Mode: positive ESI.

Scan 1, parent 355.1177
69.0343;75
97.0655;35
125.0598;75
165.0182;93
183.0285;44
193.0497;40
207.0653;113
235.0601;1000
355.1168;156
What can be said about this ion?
C20H19O6+; most likely C20H18O6 as [M+H]+. No structure assigned. Estimated probability 0.78. Eluted at 3.3 min.
Annotated peaks: 355.1168 C20H19O6+ precursor; 235.0601 C12H11O5+; 207.0653 C11H11O4+; 183.0285 C8H7O5+; 165.0182 C8H5O4+; 125.0598 C7H9O2+; 69.0343 C4H5O+
Structure candidates for C20H18O6 [M+H]+, most likely first: CC(C=O)=CCc1c(O)cc(O)c2c1OC(c1ccc(O)cc1)CC2=O 19%; C=C(C)C(=O)Cc1c(O)cc(O)c2c1OC(c1ccc(O)cc1)CC2=O (in silico) 3%; not listed 78%

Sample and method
Source: Mallotus paniculatus
Mass spectrometer: Q Exactive
Extract: ethyl acetate (100%)
Method: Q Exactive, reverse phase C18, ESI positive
Material: leaves
Data set: sdiv ecometabolomics toydataset
